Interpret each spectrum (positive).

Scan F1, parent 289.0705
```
68.9979 999 = C3HO2+
105.0703 190 = C8H9+
131.0493 91 = C9H7O+
139.0026 278
157.0130 63 = C6H5O5+
166.9974 207
185.0080 783 = C7H5O6+
225.0546 64 = C14H9O3+ (CH2O2 + H2O lost)
243.0655 127 = C14H11O4+ (CH2O2 lost)
271.0600 177 = C15H11O5+ (H2O lost)
```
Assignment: C15H13O6+; most likely C15H12O6 as [M+H]+. No structure assigned. Collision energy 27.5.

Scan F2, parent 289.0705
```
68.9979 999 = C3HO2+
105.0702 191 = C8H9+
139.0026 259
166.9974 204
185.0081 866 = C7H5O6+
215.0705 31
225.0548 68 = C14H9O3+ (CH2O2 + H2O lost)
243.0651 146 = C14H11O4+ (CH2O2 lost)
253.0489 29
271.0599 240 = C15H11O5+ (H2O lost)
```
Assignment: C15H13O6+; most likely C15H12O6 as [M+H]+. No structure assigned. Collision energy 27.5.

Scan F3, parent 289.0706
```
123.0080 30
169.0131 999 = C7H5O5+
170.0168 21
271.0599 55 = C15H11O5+ (H2O lost)
289.0704 62 = C15H13O6+ precursor
```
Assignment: C15H13O6+; most likely C15H12O6 as [M+H]+. No structure assigned. Collision energy 27.5.

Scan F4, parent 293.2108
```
67.0550 573 = C5H7+
79.0549 546 = C6H7+
81.0705 763 = C6H9+
91.0547 340 = C7H7+
93.0703 362 = C7H9+
95.0860 331 = C7H11+
105.0702 409 = C8H9+
107.0859 549 = C8H11+
275.2003 999 = C18H27O2+ (H2O lost)
293.2099 370 = C18H29O3+ precursor
```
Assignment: Ion formula C18H29O3+; adduct and structure open. Class: Fatty Acyls. Collision energy 27.5.

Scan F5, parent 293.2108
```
55.0550 240 = C4H7+
79.0549 393 = C6H7+
81.0705 189 = C6H9+
91.0546 288 = C7H7+
97.1016 188 = C7H13+
105.0702 282 = C8H9+
107.0859 999 = C8H11+
125.0962 197 = C8H13O+
149.0962 210 = C10H13O+
275.2003 690 = C18H27O2+ (H2O lost)
```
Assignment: Ion formula C18H29O3+; adduct and structure open. Class: Fatty Acyls. Collision energy 27.5.

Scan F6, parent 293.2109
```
67.0550 192 = C5H7+
69.0706 516 = C5H9+
70.0407 999
79.0549 226 = C6H7+
81.0705 180 = C6H9+
93.0704 202 = C7H9+
95.0496 560 = C6H7O+
237.1480 185 = C14H21O3+ (C4H8 lost)
275.2003 324 = C18H27O2+ (H2O lost)
293.2104 454 = C18H29O3+ precursor
```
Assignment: Ion formula C18H29O3+; adduct and structure open. Collision energy 27.5.

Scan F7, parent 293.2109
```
67.0550 499 = C5H7+
79.0549 526 = C6H7+
81.0705 999 = C6H9+
91.0548 367 = C7H7+
93.0704 384 = C7H9+
95.0497 389 = C6H7O+
95.0860 387 = C7H11+
105.0702 395 = C8H9+
275.2005 622 = C18H27O2+ (H2O lost)
293.2100 451 = C18H29O3+ precursor
```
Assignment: Ion formula C18H29O3+; adduct and structure open. Class: Fatty Acyls. Collision energy 27.5.

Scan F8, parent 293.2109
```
67.0550 458 = C5H7+
79.0549 420 = C6H7+
81.0705 886 = C6H9+
93.0704 405 = C7H9+
105.0701 388 = C8H9+
107.0859 412 = C8H11+
123.0806 999 = C8H11O+
151.1116 380 = C10H15O+
275.2003 773 = C18H27O2+ (H2O lost)
293.2105 814 = C18H29O3+ precursor
```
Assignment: Ion formula C18H29O3+; adduct and structure open. Class: Fatty Acyls. Collision energy 27.5.

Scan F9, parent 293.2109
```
67.0550 492 = C5H7+
69.0706 339 = C5H9+
79.0549 443 = C6H7+
81.0705 999 = C6H9+
91.0548 349 = C7H7+
93.0704 382 = C7H9+
95.0860 350 = C7H11+
105.0702 381 = C8H9+
275.2003 680 = C18H27O2+ (H2O lost)
293.2107 416 = C18H29O3+ precursor
```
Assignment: Ion formula C18H29O3+; adduct and structure open. Collision energy 27.5.

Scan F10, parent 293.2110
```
67.0550 394 = C5H7+
69.0707 241 = C5H9+
79.0548 238 = C6H7+
81.0704 396 = C6H9+
91.0547 232 = C7H7+
93.0703 260 = C7H9+
95.0860 253 = C7H11+
105.0702 263 = C8H9+
275.2004 999 = C18H27O2+ (H2O lost)
293.2122 329 = C18H29O3+ precursor
```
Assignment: C18H29O3+; most likely C18H28O3 as [M+H]+. No structure assigned. Collision energy 27.5.

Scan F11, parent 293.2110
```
55.0187 983 = C3H3O+
55.0551 823 = C4H7+
67.0550 766 = C5H7+
79.0549 699 = C6H7+
81.0705 903 = C6H9+
93.0704 637 = C7H9+
95.0496 842 = C6H7O+
125.0963 999 = C8H13O+
275.2004 629 = C18H27O2+ (H2O lost)
293.2108 956 = C18H29O3+ precursor
```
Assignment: Ion formula C18H29O3+; adduct and structure open. Class: Fatty Acyls. Collision energy 27.5.

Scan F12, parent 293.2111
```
55.0551 647 = C4H7+
67.0550 420 = C5H7+
79.0549 945 = C6H7+
81.0706 319 = C6H9+
93.0704 433 = C7H9+
107.0495 487 = C7H7O+
107.0859 690 = C8H11+
125.0963 427 = C8H13O+
149.0961 952 = C10H13O+
275.2004 999 = C18H27O2+ (H2O lost)
```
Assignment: Ion formula C18H29O3+; adduct and structure open. Class: Fatty Acyls. Collision energy 27.5.

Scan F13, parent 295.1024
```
55.0188 164 = C3H3O+
57.0343 270 = C3H5O+
69.0342 382 = C4H5O+
73.0292 378 = C3H5O2+
85.0290 999 = C4H5O2+
97.0289 407 = C5H5O2+
115.0393 202 = C5H7O3+
127.0390 209 = C6H7O3+
133.0495 318 = C5H9O4+
145.0496 172 = C6H9O4+
```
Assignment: Ion formula C11H19O9+; adduct and structure open. Collision energy 27.5.

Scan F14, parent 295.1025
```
57.0344 187 = C3H5O+
69.0343 854 = C4H5O+
81.0342 776 = C5H5O+
85.0290 461 = C4H5O2+
87.0447 310 = C4H7O2+
97.0289 503 = C5H5O2+
109.0288 260 = C6H5O2+
115.0393 389 = C5H7O3+
133.0496 341 = C5H9O4+
151.0391 999 = C8H7O3+
```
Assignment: Ion formula C11H19O9+; adduct and structure open. Collision energy 27.5.

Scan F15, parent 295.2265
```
67.0550 638 = C5H7+
69.0706 576 = C5H9+
79.0549 546 = C6H7+
81.0341 722 = C5H5O+
81.0705 623 = C6H9+
93.0703 568 = C7H9+
95.0495 540 = C6H7O+
107.0859 371 = C8H11+
151.1116 478 = C10H15O+
277.2159 999 = C18H29O2+ (H2O lost)
```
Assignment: Ion formula C18H31O3+; adduct and structure open. Collision energy 27.5.

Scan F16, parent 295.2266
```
67.0550 933 = C5H7+
69.0707 641 = C5H9+
79.0549 616 = C6H7+
81.0341 967 = C5H5O+
81.0705 807 = C6H9+
93.0704 666 = C7H9+
95.0496 643 = C6H7O+
151.1119 688 = C10H15O+
209.0081 632
277.2161 999 = C18H29O2+ (H2O lost)
```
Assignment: Ion formula C18H31O3+; adduct and structure open. Collision energy 27.5.

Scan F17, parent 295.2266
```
67.0550 521 = C5H7+
71.0863 999 = C5H11+
79.0549 444 = C6H7+
81.0705 514 = C6H9+
91.0547 310 = C7H7+
93.0704 479 = C7H9+
95.0860 383 = C7H11+
99.0809 851 = C6H11O+
151.1115 600 = C10H15O+
277.2159 439 = C18H29O2+ (H2O lost)
```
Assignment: Ion formula C18H31O3+; adduct and structure open. Collision energy 27.5.

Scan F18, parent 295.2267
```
55.0187 515 = C3H3O+
55.0551 659 = C4H7+
67.0550 943 = C5H7+
79.0549 587 = C6H7+
81.0705 850 = C6H9+
93.0704 666 = C7H9+
95.0860 530 = C7H11+
111.0808 505 = C7H11O+
277.2160 999 = C18H29O2+ (H2O lost)
295.2264 475 = C18H31O3+ precursor
```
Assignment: Ion formula C18H31O3+; adduct and structure open. Collision energy 27.5.

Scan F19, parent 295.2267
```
67.0550 717 = C5H7+
71.0862 475 = C5H11+
79.0549 628 = C6H7+
81.0705 811 = C6H9+
93.0704 895 = C7H9+
95.0860 559 = C7H11+
107.0859 528 = C8H11+
121.1013 521 = C9H13+
135.1168 506 = C10H15+
179.1430 999 = C12H19O+
```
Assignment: C18H31O3+; most likely C18H30O3 as [M+H]+. No structure assigned. Collision energy 27.5.

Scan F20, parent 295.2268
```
55.0550 560 = C4H7+
67.0550 982 = C5H7+
69.0706 880 = C5H9+
79.0549 550 = C6H7+
81.0705 999 = C6H9+
91.0548 323 = C7H7+
93.0704 587 = C7H9+
95.0860 500 = C7H11+
277.2161 381 = C18H29O2+ (H2O lost)
295.2260 335 = C18H31O3+ precursor
```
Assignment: Ion formula C18H31O3+; adduct and structure open. Collision energy 27.5.

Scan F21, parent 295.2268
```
55.0187 665 = C3H3O+
67.0550 835 = C5H7+
69.0706 530 = C5H9+
79.0548 540 = C6H7+
81.0705 956 = C6H9+
91.0547 629 = C7H7+
93.0704 659 = C7H9+
111.0807 629 = C7H11O+
151.0390 748
277.2160 999 = C18H29O2+ (H2O lost)
```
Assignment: Ion formula C18H31O3+; adduct and structure open. Collision energy 27.5.

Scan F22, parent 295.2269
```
67.0550 762 = C5H7+
71.0863 949 = C5H11+
79.0549 645 = C6H7+
81.0705 866 = C6H9+
91.0547 545 = C7H7+
93.0704 674 = C7H9+
99.0810 999 = C6H11O+
105.0703 490 = C8H9+
151.1117 556 = C10H15O+
277.2160 767 = C18H29O2+ (H2O lost)
```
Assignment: Ion formula C18H31O3+; adduct and structure open. Collision energy 27.5.

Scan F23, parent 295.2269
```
55.0551 710 = C4H7+
67.0550 904 = C5H7+
69.0707 650 = C5H9+
79.0549 661 = C6H7+
81.0705 999 = C6H9+
91.0548 542 = C7H7+
93.0704 850 = C7H9+
95.0860 679 = C7H11+
277.2160 659 = C18H29O2+ (H2O lost)
295.2263 683 = C18H31O3+ precursor
```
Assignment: Ion formula C18H31O3+; adduct and structure open. Collision energy 27.5.

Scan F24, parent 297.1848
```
81.0341 213 = C5H5O+
81.0704 129 = C6H9+
93.0704 132 = C7H9+
95.0859 158 = C7H11+
131.0854 140 = C10H11+
143.0856 129 = C11H11+
145.1011 189 = C11H13+
187.1480 195 = C14H19+
279.1739 180 = C20H23O+ (H2O lost)
297.1842 999 = C20H25O2+ precursor
```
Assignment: Ion formula C20H25O2+; adduct and structure open. Collision energy 27.5.

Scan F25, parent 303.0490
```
68.9978 17
95.0133 15
107.0496 87 = C7H7O+
123.0079 52
135.0441 27 = C8H7O2+
137.0234 16 = C7H5O3+
151.0025 31
169.0132 474 = C7H5O5+
257.0439 17 = C14H9O5+ (CH2O2 lost)
303.0497 999 = C15H11O7+ precursor
```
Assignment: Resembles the [M+H]+ spectrum of 6,2',3'-trihydroxyflavone (O=c1cc(-c2cccc(O)c2O)oc2ccc(O)cc12, m/z 271.0601); the precursor differs by +O2. That gives C15H10O7 ([M+H]+). The scaffold is a hypothesis. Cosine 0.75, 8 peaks. Collision energy 27.5.

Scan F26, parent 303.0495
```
68.9979 121 = C3HO2+
107.0494 57 = C7H7O+
123.0078 77
168.0291 74
169.0131 319 = C7H5O5+
171.0440 205 = C11H7O2+
187.0389 62 = C11H7O3+
257.0443 103 = C14H9O5+ (CH2O2 lost)
285.0381 198
303.0496 999 = C15H11O7+ precursor
```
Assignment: Ion formula C15H11O7+; adduct and structure open. Collision energy 27.5.

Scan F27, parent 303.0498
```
79.0548 14
95.0132 22
107.0495 97 = C7H7O+
123.0078 59
135.0441 28 = C8H7O2+
137.0234 16 = C7H5O3+
151.0024 30
169.0132 526 = C7H5O5+
170.0171 11
303.0497 999 = C15H11O7+ precursor
```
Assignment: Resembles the [M+H]+ spectrum of 6,2',3'-trihydroxyflavone (O=c1cc(-c2cccc(O)c2O)oc2ccc(O)cc12, m/z 271.0601); the precursor differs by +O2. Likely C15H10O7, observed as [M+H]+. The scaffold is a hypothesis. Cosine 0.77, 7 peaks. Collision energy 27.5.

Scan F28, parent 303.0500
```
68.9979 368 = C3HO2+
91.0548 100 = C7H7+
119.0495 99 = C8H7O+
121.0286 113 = C7H5O2+
139.0026 526
239.0339 82
241.0491 78 = C14H9O4+ (CH2O3 lost)
257.0443 999 = C14H9O5+ (CH2O2 lost)
285.0392 913 = C15H9O6+ (H2O lost)
303.0497 219 = C15H11O7+ precursor
```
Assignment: Ion formula C15H11O7+; adduct and structure open. Collision energy 27.5.

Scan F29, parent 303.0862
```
85.0290 253 = C4H5O2+
95.0133 136 = C5H3O2+
103.0546 235 = C8H7+
113.0236 440 = C5H5O3+
131.0492 999 = C9H7O+
169.0133 113 = C7H5O5+
181.0131 108 = C8H5O5+
183.0288 240 = C8H7O5+
217.0338 138
303.0856 265 = C16H15O6+ precursor
```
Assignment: C16H15O6+; most likely C16H14O6 as [M+H]+. No structure assigned. Collision energy 27.5.

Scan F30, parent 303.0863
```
68.9979 92 = C3HO2+
69.0343 192 = C4H5O+
125.0235 154 = C6H5O3+
153.0182 443 = C7H5O4+
171.0290 96 = C7H7O5+
199.0237 999 = C8H7O6+
225.0542 56 = C14H9O3+ (C2H6O3 lost)
257.0443 115 = C14H9O5+ (C2H6O lost)
257.0805 85 = C15H13O4+ (CH2O2 lost)
285.0754 184 = C16H13O5+ (H2O lost)
```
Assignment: C16H15O6+; most likely C16H14O6 as [M+H]+. No structure assigned. Collision energy 27.5.

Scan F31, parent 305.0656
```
74.9316 53
81.0341 41 = C5H5O+
126.0106 39
127.0391 33
128.0076 39
137.0234 999 = C7H5O3+
139.0389 54 = C7H7O3+
179.0338 50 = C9H7O4+
203.0338 32
287.0549 37
```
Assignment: C15H13O7+; most likely C15H12O7 as [M+H]+. No structure assigned. Collision energy 27.5.
Structure candidates for C15H12O7 [M+H]+, most likely first: O=C1C(O)=C(c2ccc(O)c(O)c2)OC2CC(O)=CC(O)=C12, p=0.12 | O=C1c2ccc(O)cc2OC(c2c(O)cc(O)cc2O)C1O (in silico), p=0.06 | Dihydrorobinetin, O=C1c2ccc(O)cc2OC(c2cc(O)c(O)c(O)c2)C1O, p=0.03 | none of these, p=0.79

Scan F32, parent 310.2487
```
70.0658 63 = C4H8N+
72.0815 70 = C4H10N+
84.0813 89 = C5H10N+
100.0761 783 = C5H10NO+
110.0966 70 = C7H12N+
140.1068 250 = C8H14NO+
142.1226 311 = C8H16NO+
152.1070 144 = C9H14NO+
171.1490 211 = C9H19N2O+
310.2485 999 = C17H32N3O2+ precursor
```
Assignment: C17H32N3O2+; most likely C17H31N3O2 as [M+H]+. No structure assigned. Collision energy 27.5.
Structure candidates for C17H31N3O2 [M+H]+, most likely first: CCC(O)C1CC=CC2CC(=O)NCCCNCCCCN21, p=0.10 | Palustrine, CCC(O)C1CC=CC2CC(O)=NCCCCNCCCN21, p=0.05 | none of these, p=0.85

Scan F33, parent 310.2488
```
84.0814 100 = C5H10N+
100.0762 738 = C5H10NO+
110.0966 80 = C7H12N+
112.1123 62 = C7H14N+
122.0966 62 = C8H12N+
140.1070 269 = C8H14NO+
142.1227 320 = C8H16NO+
152.1070 161 = C9H14NO+
171.1492 249 = C9H19N2O+
310.2487 999 = C17H32N3O2+ precursor
```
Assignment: C17H32N3O2+; most likely C17H31N3O2 as [M+H]+. No structure assigned. Collision energy 27.5.
Structure candidates for C17H31N3O2 [M+H]+, most likely first: CCC(O)C1CC=CC2CC(=O)NCCCNCCCCN21, p=0.10 | Palustrine, CCC(O)C1CC=CC2CC(O)=NCCCCNCCCN21, p=0.05 | none of these, p=0.85

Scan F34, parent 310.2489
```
72.0816 84 = C4H10N+
84.0814 96 = C5H10N+
100.0762 884 = C5H10NO+
110.0968 88 = C7H12N+
112.1124 69 = C7H14N+
140.1071 257 = C8H14NO+
142.1227 328 = C8H16NO+
152.1071 175 = C9H14NO+
171.1493 269 = C9H19N2O+
310.2488 999 = C17H32N3O2+ precursor
```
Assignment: C17H32N3O2+; most likely C17H31N3O2 as [M+H]+. No structure assigned. Collision energy 27.5.
Structure candidates for C17H31N3O2 [M+H]+, most likely first: CCC(O)C1CC=CC2CC(=O)NCCCNCCCCN21, p=0.10 | Palustrine, CCC(O)C1CC=CC2CC(O)=NCCCCNCCCN21, p=0.05 | none of these, p=0.85

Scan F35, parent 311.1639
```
81.0341 278 = C5H5O+
91.0547 140 = C7H7+
143.0855 137 = C11H11+
145.0647 135 = C10H9O+
155.0854 133 = C12H11+
167.0855 125 = C13H11+
181.1009 145 = C14H13+
265.1584 129 = C19H21O+ (CH2O2 lost)
293.1531 129 = C20H21O2+ (H2O lost)
311.1636 999 = C20H23O3+ precursor
```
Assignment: Ion formula C20H23O3+; adduct and structure open. Collision energy 27.5.

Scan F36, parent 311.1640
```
81.0342 267 = C5H5O+
91.0548 139 = C7H7+
105.0703 129 = C8H9+
143.0855 132 = C11H11+
145.0648 134 = C10H9O+
157.1011 124 = C12H13+
181.1011 143 = C14H13+
265.1586 147 = C19H21O+ (CH2O2 lost)
293.1534 145 = C20H21O2+ (H2O lost)
311.1639 999 = C20H23O3+ precursor
```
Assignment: Ion formula C20H23O3+; adduct and structure open. Collision energy 27.5.

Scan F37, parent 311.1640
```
81.0341 228 = C5H5O+
91.0547 129 = C7H7+
105.0702 116 = C8H9+
143.0855 112 = C11H11+
145.0648 126 = C10H9O+
155.0855 122 = C12H11+
181.1010 134 = C14H13+
265.1584 141 = C19H21O+ (CH2O2 lost)
293.1533 118 = C20H21O2+ (H2O lost)
311.1637 999 = C20H23O3+ precursor
```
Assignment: Ion formula C20H23O3+; adduct and structure open. Collision energy 27.5.

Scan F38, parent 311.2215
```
55.0187 981 = C3H3O+
55.0550 569 = C4H7+
57.0707 420 = C4H9+
67.0550 999 = C5H7+
81.0705 639 = C6H9+
93.0704 474 = C7H9+
95.0860 727 = C7H11+
125.0963 996 = C8H13O+
275.2007 485 = C18H27O2+ (2 H2O lost)
293.2107 490 = C18H29O3+ (H2O lost)
```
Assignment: Ion formula C18H31O4+; adduct and structure open. Collision energy 27.5.

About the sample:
Organism listed for the study: Scutellaria barbata
Acquired on: Q Exactive
Dataset: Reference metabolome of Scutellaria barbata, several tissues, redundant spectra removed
